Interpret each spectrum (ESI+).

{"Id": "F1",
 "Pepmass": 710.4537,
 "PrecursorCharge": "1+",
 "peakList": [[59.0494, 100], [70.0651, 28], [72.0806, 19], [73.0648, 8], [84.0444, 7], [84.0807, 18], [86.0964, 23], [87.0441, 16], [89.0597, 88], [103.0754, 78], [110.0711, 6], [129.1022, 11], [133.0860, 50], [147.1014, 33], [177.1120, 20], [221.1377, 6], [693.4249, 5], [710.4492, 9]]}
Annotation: Composition C31H68NO16+; not identified further. Class: Organooxygen compounds. (p = 0.99). Eluted at 4.8 min.
Peak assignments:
59.0494 = C3H7O+
73.0648 = C4H9O+
87.0441 = C4H7O2+
89.0597 = C4H9O2+
103.0754 = C5H11O2+
133.0860 = C6H13O3+
147.1014 = C7H15O3+
177.1120 = C8H17O4+
221.1377 = C10H21O5+
693.4249 = C31H65O16+ loss of NH3
710.4492 = C31H68NO16+ (precursor)

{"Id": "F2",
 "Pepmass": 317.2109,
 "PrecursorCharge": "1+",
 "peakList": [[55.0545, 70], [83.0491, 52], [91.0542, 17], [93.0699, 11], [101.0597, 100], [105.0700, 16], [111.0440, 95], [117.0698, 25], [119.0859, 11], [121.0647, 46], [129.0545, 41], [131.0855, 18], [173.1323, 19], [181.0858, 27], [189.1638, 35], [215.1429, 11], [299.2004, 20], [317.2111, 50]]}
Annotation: Composition C20H29O3+; not identified further. (p = 1.00). Eluted at 5.1 min.
Peak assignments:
55.0545 = C4H7+
83.0491 = C5H7O+
91.0542 = C7H7+
93.0699 = C7H9+
101.0597 = C5H9O2+
105.0700 = C8H9+
111.0440 = C6H7O2+
117.0698 = C9H9+
119.0859 = C9H11+
121.0647 = C8H9O+
129.0545 = C6H9O3+
131.0855 = C10H11+
173.1323 = C13H17+
181.0858 = C10H13O3+
189.1638 = C14H21+
215.1429 = C15H19O+
299.2004 = C20H27O2+ loss of H2O
317.2111 = C20H29O3+ (precursor)

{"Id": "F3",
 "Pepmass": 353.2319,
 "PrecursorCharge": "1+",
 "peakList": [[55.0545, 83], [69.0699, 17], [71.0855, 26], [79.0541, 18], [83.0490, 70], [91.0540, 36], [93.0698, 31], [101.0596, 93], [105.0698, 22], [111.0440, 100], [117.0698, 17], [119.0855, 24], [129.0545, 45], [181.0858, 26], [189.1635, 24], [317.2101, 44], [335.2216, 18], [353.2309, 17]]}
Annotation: Composition C20H33O5+; not identified further. (p = 1.00). Eluted at 5.2 min.
Peak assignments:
55.0545 = C4H7+
69.0699 = C5H9+
71.0855 = C5H11+
79.0541 = C6H7+
83.0490 = C5H7O+
91.0540 = C7H7+
93.0698 = C7H9+
101.0596 = C5H9O2+
105.0698 = C8H9+
111.0440 = C6H7O2+
117.0698 = C9H9+
119.0855 = C9H11+
129.0545 = C6H9O3+
181.0858 = C10H13O3+
189.1635 = C14H21+
317.2101 = C20H29O3+ loss of 2 H2O
335.2216 = C20H31O4+ loss of H2O
353.2309 = C20H33O5+ (precursor)

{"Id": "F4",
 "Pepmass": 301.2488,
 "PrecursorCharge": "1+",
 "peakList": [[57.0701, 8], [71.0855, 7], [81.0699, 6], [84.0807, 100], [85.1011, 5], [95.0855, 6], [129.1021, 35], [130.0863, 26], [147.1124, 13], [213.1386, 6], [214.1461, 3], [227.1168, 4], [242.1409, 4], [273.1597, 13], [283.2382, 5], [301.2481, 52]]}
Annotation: C16H33N2O3+; most likely C16H32N2O3 as [M+H]+. No structure assigned. Class: Carboxylic acids and derivatives. (p = 0.99). Eluted at 5.3 min.
Peak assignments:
57.0701 = C4H9+
71.0855 = C5H11+
81.0699 = C6H9+
84.0807 = C5H10N+
85.1011 = C6H13+
95.0855 = C7H11+
129.1021 = C6H13N2O+
130.0863 = C6H12NO2+
147.1124 = C6H15N2O2+
283.2382 = C16H31N2O2+ loss of H2O
301.2481 = C16H33N2O3+ (precursor)
Possible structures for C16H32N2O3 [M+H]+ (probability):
30% Lys-C10:0, CCCCCCCCCC(=O)NC(CCCCN)C(=O)O
70% something else

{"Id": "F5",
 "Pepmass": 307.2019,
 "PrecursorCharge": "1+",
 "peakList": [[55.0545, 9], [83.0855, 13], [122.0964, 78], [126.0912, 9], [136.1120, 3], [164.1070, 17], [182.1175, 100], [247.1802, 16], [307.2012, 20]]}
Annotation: Best ion formula, uncertain: C17H27N2O3+. (p = 0.51). Eluted at 5.3 min.
Peak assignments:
55.0545 = C4H7+
83.0855 = C6H11+
122.0964 = C8H12N+
126.0912 = C7H12NO+
164.1070 = C10H14NO+
182.1175 = C10H16NO2+
247.1802 = C15H23N2O+ loss of C2H4O2
307.2012 = C17H27N2O3+ (precursor)

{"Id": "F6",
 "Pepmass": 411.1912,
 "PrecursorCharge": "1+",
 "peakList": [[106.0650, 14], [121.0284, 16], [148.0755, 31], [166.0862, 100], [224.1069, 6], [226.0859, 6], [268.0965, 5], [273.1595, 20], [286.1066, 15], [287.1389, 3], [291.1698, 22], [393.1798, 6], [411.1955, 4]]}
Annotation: C23H27N2O5+; most likely C23H26N2O5 as [M+H]+. No structure assigned. Class: Benzene and substituted derivatives. (p = 0.84). Eluted at 5.4 min.
Peak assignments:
106.0650 = C7H8N+
121.0284 = C7H5O2+
148.0755 = C9H10NO+
166.0862 = C9H12NO2+
224.1069 = C15H14NO+
226.0859 = C14H12NO2+
268.0965 = C16H14NO3+
273.1595 = C16H21N2O2+
286.1066 = C16H16NO4+
291.1698 = C16H23N2O3+
393.1798 = C23H25N2O4+ loss of H2O
411.1955 = C23H27N2O5+ (precursor)

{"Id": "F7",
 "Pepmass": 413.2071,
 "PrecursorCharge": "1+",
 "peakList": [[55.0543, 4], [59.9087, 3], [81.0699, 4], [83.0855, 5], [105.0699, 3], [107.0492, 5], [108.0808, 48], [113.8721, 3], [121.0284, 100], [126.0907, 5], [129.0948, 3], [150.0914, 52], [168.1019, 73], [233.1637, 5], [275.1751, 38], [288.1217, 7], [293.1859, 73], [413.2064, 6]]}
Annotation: Composition C23H29N2O5+; not identified further. (p = 0.97). Eluted at 5.5 min.
Peak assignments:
83.0855 = C6H11+
107.0492 = C7H7O+
108.0808 = C7H10N+
121.0284 = C7H5O2+
126.0907 = C7H12NO+
150.0914 = C9H12NO+
168.1019 = C9H14NO2+
275.1751 = C16H23N2O2+
293.1859 = C16H25N2O3+
413.2064 = C23H29N2O5+ (precursor)

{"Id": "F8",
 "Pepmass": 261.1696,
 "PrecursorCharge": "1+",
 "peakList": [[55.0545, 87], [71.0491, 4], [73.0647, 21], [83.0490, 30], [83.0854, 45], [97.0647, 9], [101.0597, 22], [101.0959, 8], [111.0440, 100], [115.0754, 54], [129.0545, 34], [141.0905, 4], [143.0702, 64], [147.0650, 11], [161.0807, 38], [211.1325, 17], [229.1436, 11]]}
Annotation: C13H25O5+; most likely C13H24O5 as [M+H]+. No structure assigned. (p = 1.00). Eluted at 5.5 min.
Peak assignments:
55.0545 = C4H7+
73.0647 = C4H9O+
83.0490 = C5H7O+
83.0854 = C6H11+
97.0647 = C6H9O+
101.0597 = C5H9O2+
101.0959 = C6H13O+
111.0440 = C6H7O2+
115.0754 = C6H11O2+
129.0545 = C6H9O3+
141.0905 = C8H13O2+
143.0702 = C7H11O3+
147.0650 = C6H11O4+
161.0807 = C7H13O4+
211.1325 = C12H19O3+ loss of CH6O2
229.1436 = C12H21O4+ loss of CH4O
Possible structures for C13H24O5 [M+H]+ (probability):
45% 6-O-(6-hydroxyhexyl) 1-O-methyl hexanedioate, COC(=O)CCCCC(=O)OCCCCCCO
6% O=C(O)CCCCCC(=O)OCCCCCCO (in silico)
49% something else

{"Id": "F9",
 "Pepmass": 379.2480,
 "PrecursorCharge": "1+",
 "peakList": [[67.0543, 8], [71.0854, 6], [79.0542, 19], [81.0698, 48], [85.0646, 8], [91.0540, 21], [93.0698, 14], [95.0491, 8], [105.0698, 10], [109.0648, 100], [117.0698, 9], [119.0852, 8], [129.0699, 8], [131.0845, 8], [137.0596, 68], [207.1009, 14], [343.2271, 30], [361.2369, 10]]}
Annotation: Composition C22H35O5+; not identified further. (p = 1.00). Eluted at 5.5 min.
Peak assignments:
67.0543 = C5H7+
71.0854 = C5H11+
79.0542 = C6H7+
81.0698 = C6H9+
85.0646 = C5H9O+
91.0540 = C7H7+
93.0698 = C7H9+
95.0491 = C6H7O+
105.0698 = C8H9+
109.0648 = C7H9O+
117.0698 = C9H9+
119.0852 = C9H11+
129.0699 = C10H9+
131.0845 = C10H11+
137.0596 = C8H9O2+
207.1009 = C12H15O3+
343.2271 = C22H31O3+ loss of 2 H2O
361.2369 = C22H33O4+ loss of H2O

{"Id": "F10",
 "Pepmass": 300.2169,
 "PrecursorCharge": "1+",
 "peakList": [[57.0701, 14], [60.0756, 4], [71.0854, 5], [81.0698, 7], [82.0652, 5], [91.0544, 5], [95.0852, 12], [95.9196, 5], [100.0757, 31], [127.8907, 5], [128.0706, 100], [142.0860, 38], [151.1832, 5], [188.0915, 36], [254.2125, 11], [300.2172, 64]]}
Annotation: C16H30NO4+; most likely C16H29NO4 as [M+H]+. No structure assigned. (p = 0.97). Eluted at 5.5 min.
Peak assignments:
57.0701 = C4H9+
71.0854 = C5H11+
81.0698 = C6H9+
82.0652 = C5H8N+
91.0544 = C7H7+
95.0852 = C7H11+
100.0757 = C5H10NO+
128.0706 = C6H10NO2+
142.0860 = C7H12NO2+
188.0915 = C8H14NO4+
300.2172 = C16H30NO4+ (precursor)
Possible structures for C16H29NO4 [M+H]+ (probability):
22% 4-(2-ethylhexoxy)-4-oxo-2-pyrrolidin-1-ylbutanoic acid, CCCCC(CC)COC(=O)CC(C(=O)O)N1CCCC1
8% CCCCC(CC)COC(=O)CCN1CCCC1C(=O)O (in silico)
70% something else

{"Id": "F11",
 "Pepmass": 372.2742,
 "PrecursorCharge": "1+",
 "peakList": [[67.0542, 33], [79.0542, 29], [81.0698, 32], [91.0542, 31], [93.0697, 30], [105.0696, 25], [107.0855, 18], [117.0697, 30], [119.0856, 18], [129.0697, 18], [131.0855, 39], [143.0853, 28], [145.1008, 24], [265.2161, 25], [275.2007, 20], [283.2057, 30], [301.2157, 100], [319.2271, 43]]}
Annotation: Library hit: dinoprost; C20H34O5; [M+NH4]+; C(C=CCC1C(O)CC(O)C1C=CC(O)CCCCC)CCC(=O)O. Eluted at 5.6 min.
Peak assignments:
67.0542 = C5H7+
79.0542 = C6H7+
81.0698 = C6H9+
91.0542 = C7H7+
93.0697 = C7H9+
105.0696 = C8H9+
107.0855 = C8H11+
117.0697 = C9H9+
119.0856 = C9H11+
129.0697 = C10H9+
131.0855 = C10H11+
143.0853 = C11H11+
145.1008 = C11H13+
265.2161 = C17H29O2+
275.2007 = C18H27O2+ loss of C2H11NO3
283.2057 = C20H27O+ loss of H11NO4
301.2157 = C20H29O2+ loss of H9NO3
319.2271 = C20H31O3+ loss of 2 H2O + NH3

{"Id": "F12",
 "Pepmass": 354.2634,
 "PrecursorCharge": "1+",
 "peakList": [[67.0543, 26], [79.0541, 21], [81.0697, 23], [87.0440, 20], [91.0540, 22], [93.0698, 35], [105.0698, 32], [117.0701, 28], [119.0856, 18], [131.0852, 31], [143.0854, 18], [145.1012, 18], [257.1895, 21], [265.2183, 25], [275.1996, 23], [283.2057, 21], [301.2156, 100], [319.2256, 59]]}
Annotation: Composition C20H36NO4+; not identified further. (p = 1.00). Eluted at 5.6 min.
Peak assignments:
67.0543 = C5H7+
79.0541 = C6H7+
81.0697 = C6H9+
87.0440 = C4H7O2+
91.0540 = C7H7+
93.0698 = C7H9+
105.0698 = C8H9+
117.0701 = C9H9+
119.0856 = C9H11+
131.0852 = C10H11+
143.0854 = C11H11+
145.1012 = C11H13+
257.1895 = C18H25O+ loss of C2H11NO3
275.1996 = C18H27O2+ loss of C2H9NO2
283.2057 = C20H27O+ loss of H9NO3
301.2156 = C20H29O2+ loss of 2 H2O + NH3
319.2256 = C20H31O3+ loss of H2O + NH3
Possible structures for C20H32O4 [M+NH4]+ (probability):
8% Prostaglandin F2-alpha 1,9-lactone, CCCCCC(O)C=CC1C(O)CC2OC(=O)CCCC=CCC21
5% Prostaglandin F2-alpha 1,15-lactone, CCCCCC1C=CC2C(O)CC(O)C2CC=CCCCC(=O)O1
3% Prostaglandin F2-alpha 1,11-lactone, CCCCCC(O)C=CC1C2CC(O)C1CC=CCCCC(=O)O2
84% something else

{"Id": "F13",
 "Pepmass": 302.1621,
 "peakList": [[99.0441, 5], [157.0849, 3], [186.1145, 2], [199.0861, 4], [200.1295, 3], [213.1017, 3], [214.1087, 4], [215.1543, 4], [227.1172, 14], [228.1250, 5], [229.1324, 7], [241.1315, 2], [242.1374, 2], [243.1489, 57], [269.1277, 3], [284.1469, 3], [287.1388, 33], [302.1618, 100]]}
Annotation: Unassigned. Eluted at 5.7 min.

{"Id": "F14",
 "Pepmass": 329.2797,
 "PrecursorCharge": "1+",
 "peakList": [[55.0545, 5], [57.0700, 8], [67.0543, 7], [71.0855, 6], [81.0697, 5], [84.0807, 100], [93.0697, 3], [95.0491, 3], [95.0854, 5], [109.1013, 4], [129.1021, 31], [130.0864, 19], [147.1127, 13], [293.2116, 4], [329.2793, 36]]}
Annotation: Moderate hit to Lys-C12:0, CCCCCCCCCCCC(=O)NC(CCCCN)C(=O)O; C18H36N2O3 as [M+H]+. The formula is firmer than the structure. The isomer Lauroyl Lysine fits about as well. Class: Organic acids and derivatives > Carboxylic acids and derivatives. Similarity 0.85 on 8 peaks. Eluted at 5.8 min.
Peak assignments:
57.0700 = C4H9+
67.0543 = C5H7+
71.0855 = C5H11+
81.0697 = C6H9+
84.0807 = C5H10N+
95.0854 = C7H11+
109.1013 = C8H13+
129.1021 = C6H13N2O+
130.0864 = C6H12NO2+
147.1127 = C6H15N2O2+
329.2793 = C18H37N2O3+ (precursor)

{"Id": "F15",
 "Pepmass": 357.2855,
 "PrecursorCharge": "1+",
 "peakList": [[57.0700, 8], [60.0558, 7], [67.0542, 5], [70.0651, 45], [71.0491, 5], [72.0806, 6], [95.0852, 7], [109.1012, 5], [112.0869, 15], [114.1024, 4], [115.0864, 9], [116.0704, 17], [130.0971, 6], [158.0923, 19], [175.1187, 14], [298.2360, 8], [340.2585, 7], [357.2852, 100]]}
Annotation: Level 2: Arg-C12:0 | C18H36N4O3 | [M+H]+ | CCCCCCCCCCCC(=O)NC(CCCN=C(N)N)C(=O)O Chain, branch and double-bond positions are not determined. Class: Organic acids and derivatives > Carboxylic acids and derivatives. Eluted at 5.9 min.
Peak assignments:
57.0700 = C4H9+
67.0542 = C5H7+
70.0651 = C4H8N+
71.0491 = C4H7O+
72.0806 = C4H10N+
95.0852 = C7H11+
109.1012 = C8H13+
112.0869 = C5H10N3+
114.1024 = C5H12N3+
115.0864 = C5H11N2O+
116.0704 = C5H10NO2+
130.0971 = C5H12N3O+
158.0923 = C6H12N3O2+
175.1187 = C6H15N4O2+
340.2585 = C18H34N3O3+ loss of NH3
357.2852 = C18H37N4O3+ (precursor)

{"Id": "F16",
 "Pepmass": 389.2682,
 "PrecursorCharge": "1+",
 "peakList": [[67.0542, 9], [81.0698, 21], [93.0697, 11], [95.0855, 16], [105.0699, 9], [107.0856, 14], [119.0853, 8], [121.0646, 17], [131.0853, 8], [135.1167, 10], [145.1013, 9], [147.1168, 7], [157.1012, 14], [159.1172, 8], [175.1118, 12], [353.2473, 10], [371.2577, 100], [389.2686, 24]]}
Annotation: Level 3: related to the [M+H-H2O]+ ion of ChenoDeoxyCholic acid, CC(CCC(=O)O)C1CCC2C3C(O)CC4CC(O)CCC4(C)C3CCC12C, with +O -H2 (+13.9793 Da). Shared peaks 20, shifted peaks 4. Ion formula C24H37O4+. The formula is firmer than the structure. Eluted at 5.9 min.
Peak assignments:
67.0542 = C5H7+
81.0698 = C6H9+
93.0697 = C7H9+
95.0855 = C7H11+
105.0699 = C8H9+
107.0856 = C8H11+
119.0853 = C9H11+
121.0646 = C8H9O+
131.0853 = C10H11+
135.1167 = C10H15+
145.1013 = C11H13+
147.1168 = C11H15+
157.1012 = C12H13+
159.1172 = C12H15+
175.1118 = C12H15O+
353.2473 = C24H33O2+ loss of 2 H2O
371.2577 = C24H35O3+ loss of H2O
389.2686 = C24H37O4+ (precursor)

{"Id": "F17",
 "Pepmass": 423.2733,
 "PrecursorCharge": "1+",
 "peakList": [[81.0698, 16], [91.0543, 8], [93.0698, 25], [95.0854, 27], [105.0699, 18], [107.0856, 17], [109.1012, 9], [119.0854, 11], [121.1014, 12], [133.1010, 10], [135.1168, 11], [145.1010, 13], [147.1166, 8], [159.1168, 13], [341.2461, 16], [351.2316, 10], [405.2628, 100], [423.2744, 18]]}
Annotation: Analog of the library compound (CC(CCC(=O)O)C1CCC2C3CC(=O)C4CC(O)CCC4(C)C3CCC12C); mass difference +31.9898, +O2. (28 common, 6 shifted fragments) That gives C24H38O6 ([M+H]+). The scaffold is a hypothesis. Eluted at 5.9 min.
Peak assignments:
81.0698 = C6H9+
91.0543 = C7H7+
93.0698 = C7H9+
95.0854 = C7H11+
105.0699 = C8H9+
107.0856 = C8H11+
109.1012 = C8H13+
119.0854 = C9H11+
121.1014 = C9H13+
133.1010 = C10H13+
135.1168 = C10H15+
145.1010 = C11H13+
147.1166 = C11H15+
159.1168 = C12H15+
405.2628 = C24H37O5+ loss of H2O
423.2744 = C24H39O6+ (precursor)

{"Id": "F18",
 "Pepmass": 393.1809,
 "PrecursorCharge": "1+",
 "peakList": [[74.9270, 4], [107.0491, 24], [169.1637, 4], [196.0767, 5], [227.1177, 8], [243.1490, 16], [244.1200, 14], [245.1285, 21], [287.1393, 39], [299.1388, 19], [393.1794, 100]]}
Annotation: Best ion formula, uncertain: C23H25N2O4+. (p = 0.76). Eluted at 6.1 min.
Peak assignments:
107.0491 = C7H7O+
227.1177 = C14H15N2O+
243.1490 = C15H19N2O+
244.1200 = C14H16N2O2+•
245.1285 = C14H17N2O2+
287.1393 = C16H19N2O3+
299.1388 = C17H19N2O3+ loss of C6H6O
393.1794 = C23H25N2O4+ (precursor)

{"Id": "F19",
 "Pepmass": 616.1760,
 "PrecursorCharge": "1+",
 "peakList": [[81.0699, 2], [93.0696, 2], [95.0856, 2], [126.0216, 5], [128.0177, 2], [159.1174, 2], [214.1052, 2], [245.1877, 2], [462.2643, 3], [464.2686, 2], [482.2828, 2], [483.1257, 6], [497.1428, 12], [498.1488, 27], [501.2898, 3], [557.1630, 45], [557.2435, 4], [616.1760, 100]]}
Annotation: Unknown. Eluted at 6.1 min.

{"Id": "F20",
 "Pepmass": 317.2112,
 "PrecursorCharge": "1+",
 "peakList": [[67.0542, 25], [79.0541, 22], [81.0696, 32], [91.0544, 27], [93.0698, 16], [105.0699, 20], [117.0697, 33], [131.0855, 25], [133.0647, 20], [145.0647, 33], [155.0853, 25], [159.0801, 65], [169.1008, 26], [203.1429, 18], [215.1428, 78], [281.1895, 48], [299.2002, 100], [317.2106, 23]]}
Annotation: Composition C20H29O3+; not identified further. (p = 1.00). Eluted at 6.2 min.
Peak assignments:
67.0542 = C5H7+
79.0541 = C6H7+
81.0696 = C6H9+
91.0544 = C7H7+
93.0698 = C7H9+
105.0699 = C8H9+
117.0697 = C9H9+
131.0855 = C10H11+
133.0647 = C9H9O+
145.0647 = C10H9O+
155.0853 = C12H11+
159.0801 = C11H11O+
169.1008 = C13H13+
203.1429 = C14H19O+
215.1428 = C15H19O+
281.1895 = C20H25O+ loss of 2 H2O
299.2002 = C20H27O2+ loss of H2O
317.2106 = C20H29O3+ (precursor)

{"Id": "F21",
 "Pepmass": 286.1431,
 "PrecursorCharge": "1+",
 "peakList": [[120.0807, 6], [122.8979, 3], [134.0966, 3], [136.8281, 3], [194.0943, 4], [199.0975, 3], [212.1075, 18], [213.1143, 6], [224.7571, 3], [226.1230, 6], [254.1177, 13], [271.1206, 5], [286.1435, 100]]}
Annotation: Composition C17H20NO3+; not identified further. (p = 0.98). Eluted at 6.2 min.
Peak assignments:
120.0807 = C8H10N+
134.0966 = C9H12N+
194.0943 = C11H14O3+•
212.1075 = C14H14NO+ loss of C3H6O2
213.1143 = C14H15NO+•
226.1230 = C15H16NO+ loss of C2H4O2
254.1177 = C16H16NO2+ loss of CH4O
271.1206 = C16H17NO3+•
286.1435 = C17H20NO3+ (precursor)

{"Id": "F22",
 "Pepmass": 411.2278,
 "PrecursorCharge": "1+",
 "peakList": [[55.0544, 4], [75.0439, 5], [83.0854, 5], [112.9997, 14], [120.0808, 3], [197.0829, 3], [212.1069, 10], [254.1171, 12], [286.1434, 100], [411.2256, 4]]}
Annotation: Composition C24H31N2O4+; not identified further. (p = 0.99). Eluted at 6.3 min.
Peak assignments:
75.0439 = C3H7O2+
83.0854 = C6H11+
212.1069 = C14H14NO+
254.1171 = C16H16NO2+
286.1434 = C17H20NO3+
411.2256 = C24H31N2O4+ (precursor)

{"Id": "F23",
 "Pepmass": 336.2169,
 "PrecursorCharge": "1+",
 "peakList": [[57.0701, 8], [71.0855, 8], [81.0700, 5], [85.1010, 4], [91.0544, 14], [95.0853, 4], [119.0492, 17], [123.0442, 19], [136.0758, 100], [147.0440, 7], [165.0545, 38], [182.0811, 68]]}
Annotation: [M+H]+ of C10:0 N-Acyl Tyrosine (C19H29NO4); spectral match. CCCCCCCCCC(=O)NC(Cc1ccc(O)cc1)C(=O)O. Eluted at 6.4 min.
Peak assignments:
57.0701 = C4H9+
71.0855 = C5H11+
81.0700 = C6H9+
85.1010 = C6H13+
91.0544 = C7H7+ benzyl/tropylium
95.0853 = C7H11+
119.0492 = C8H7O+
123.0442 = C7H7O2+
136.0758 = C8H10NO+ tyrosine immonium
147.0440 = C9H7O2+
165.0545 = C9H9O3+
182.0811 = C9H12NO3+

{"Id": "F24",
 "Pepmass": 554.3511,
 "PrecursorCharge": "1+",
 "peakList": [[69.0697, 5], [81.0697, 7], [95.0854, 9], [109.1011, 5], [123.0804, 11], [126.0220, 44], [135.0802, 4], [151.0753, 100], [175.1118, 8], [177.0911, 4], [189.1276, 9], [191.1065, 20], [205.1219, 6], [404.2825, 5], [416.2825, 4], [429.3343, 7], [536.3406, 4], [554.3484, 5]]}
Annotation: C30H52NO6S+; most likely C30H51NO6S as [M+H]+. No structure assigned. Class: Prenol lipids. (p = 0.97). Eluted at 6.5 min.
Peak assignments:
69.0697 = C5H9+
81.0697 = C6H9+
95.0854 = C7H11+
109.1011 = C8H13+
123.0804 = C8H11O+
126.0220 = C2H8NO3S+
151.0753 = C9H11O2+
175.1118 = C12H15O+
177.0911 = C11H13O2+
189.1276 = C13H17O+
191.1065 = C12H15O2+
205.1219 = C13H17O2+
404.2825 = C21H42NO4S+
536.3406 = C30H50NO5S+ loss of H2O
554.3484 = C30H52NO6S+ (precursor)
Possible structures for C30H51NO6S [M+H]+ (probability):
20% Cc1c(O)cc2c(c1C)OC(C)(CCCC(C)CCCC(C)CCCC(C)C(=O)NCCS(=O)(=O)O)CC2 (in silico)
80% something else

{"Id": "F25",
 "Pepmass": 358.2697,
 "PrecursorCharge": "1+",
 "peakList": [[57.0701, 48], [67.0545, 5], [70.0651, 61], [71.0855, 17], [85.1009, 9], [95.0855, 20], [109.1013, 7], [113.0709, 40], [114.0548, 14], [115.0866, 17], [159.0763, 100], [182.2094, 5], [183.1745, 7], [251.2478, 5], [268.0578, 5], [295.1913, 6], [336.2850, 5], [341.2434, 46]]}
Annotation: C18H35N3O4, [M+H]+: Citrulline-C12:0 or an isomer (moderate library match). CCCCCCCCCCCC(=O)NC(CCCNC(N)=O)C(=O)O Chain isomers are possible. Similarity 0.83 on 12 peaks. Eluted at 6.5 min.
Peak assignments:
57.0701 = C4H9+
67.0545 = C5H7+
70.0651 = C4H8N+
71.0855 = C5H11+
85.1009 = C6H13+
95.0855 = C7H11+
109.1013 = C8H13+
113.0709 = C5H9N2O+
114.0548 = C5H8NO2+
115.0866 = C5H11N2O+
159.0763 = C6H11N2O3+
183.1745 = C12H23O+

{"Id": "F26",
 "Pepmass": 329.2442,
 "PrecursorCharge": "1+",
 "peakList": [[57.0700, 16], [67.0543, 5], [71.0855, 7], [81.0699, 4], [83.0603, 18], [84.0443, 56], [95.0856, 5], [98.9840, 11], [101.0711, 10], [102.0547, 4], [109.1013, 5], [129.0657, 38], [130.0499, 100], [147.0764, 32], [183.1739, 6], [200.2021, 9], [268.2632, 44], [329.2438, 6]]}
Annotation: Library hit: C(CCCCCCC)CCCC(=O)NC(CCC(N)=O)C(=O)O; C17H32N2O4; [M+H]+. Chain isomers are possible. Eluted at 6.5 min.
Peak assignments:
57.0700 = C4H9+
67.0543 = C5H7+
71.0855 = C5H11+
81.0699 = C6H9+
83.0603 = C4H7N2+
84.0443 = C4H6NO+
95.0856 = C7H11+
101.0711 = C4H9N2O+
102.0547 = C4H8NO2+
109.1013 = C8H13+
129.0657 = C5H9N2O2+
130.0499 = C5H8NO3+
147.0764 = C5H11N2O3+
183.1739 = C12H23O+
329.2438 = C17H33N2O4+ (precursor)

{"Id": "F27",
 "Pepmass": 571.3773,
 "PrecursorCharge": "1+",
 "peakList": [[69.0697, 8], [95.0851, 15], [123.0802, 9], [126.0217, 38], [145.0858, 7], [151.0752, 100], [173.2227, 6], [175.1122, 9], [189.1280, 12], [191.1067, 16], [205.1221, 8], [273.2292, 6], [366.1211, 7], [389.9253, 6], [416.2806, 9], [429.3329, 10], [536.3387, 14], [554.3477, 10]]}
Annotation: C30H55N2O6S+; most likely C30H51NO6S as [M+NH4]+. No structure assigned. Class: Prenol lipids. (p = 0.97). Eluted at 6.5 min.
Peak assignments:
69.0697 = C5H9+
95.0851 = C7H11+
123.0802 = C8H11O+
126.0217 = C2H8NO3S+
145.0858 = C7H13O3+
151.0752 = C9H11O2+
175.1122 = C12H15O+
189.1280 = C13H17O+
191.1067 = C12H15O2+
205.1221 = C13H17O2+
429.3329 = C23H45N2O5+
536.3387 = C30H50NO5S+ loss of H2O + NH3
Possible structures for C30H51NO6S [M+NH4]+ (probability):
20% Cc1c(O)cc2c(c1C)OC(C)(CCCC(C)CCCC(C)CCCC(C)C(=O)NCCS(=O)(=O)O)CC2 (in silico)
80% something else

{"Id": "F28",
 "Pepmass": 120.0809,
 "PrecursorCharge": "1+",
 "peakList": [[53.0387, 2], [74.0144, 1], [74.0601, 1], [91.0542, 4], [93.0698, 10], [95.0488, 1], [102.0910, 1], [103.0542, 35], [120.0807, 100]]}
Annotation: [M+H-H2O]+ of Phenylethanolamine (C8H11NO); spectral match. NCC(O)c1ccccc1. Class: Organic nitrogen compounds > Organonitrogen compounds. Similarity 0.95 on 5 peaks. Eluted at 6.6 min.
Peak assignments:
53.0387 = C4H5+ loss of C4H5N
91.0542 = C7H7+ benzyl/tropylium
93.0698 = C7H9+ loss of HCN
103.0542 = C8H7+ loss of NH3
120.0807 = C8H10N+ (precursor)

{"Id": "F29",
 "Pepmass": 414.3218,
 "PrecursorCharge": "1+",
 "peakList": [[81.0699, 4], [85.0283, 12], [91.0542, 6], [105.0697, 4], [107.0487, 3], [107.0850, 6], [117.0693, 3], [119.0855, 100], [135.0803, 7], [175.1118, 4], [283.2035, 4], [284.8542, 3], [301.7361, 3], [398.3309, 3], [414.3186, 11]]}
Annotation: Composition C23H44NO5+; not identified further. (p = 1.00). Eluted at 6.6 min.
Peak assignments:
81.0699 = C6H9+
85.0283 = C4H5O2+
91.0542 = C7H7+
107.0850 = C8H11+
119.0855 = C9H11+
135.0803 = C9H11O+
175.1118 = C12H15O+
414.3186 = C23H44NO5+ (precursor)

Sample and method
Species: Mus musculus
Mass spectrometer: Q Exactive
Dataset: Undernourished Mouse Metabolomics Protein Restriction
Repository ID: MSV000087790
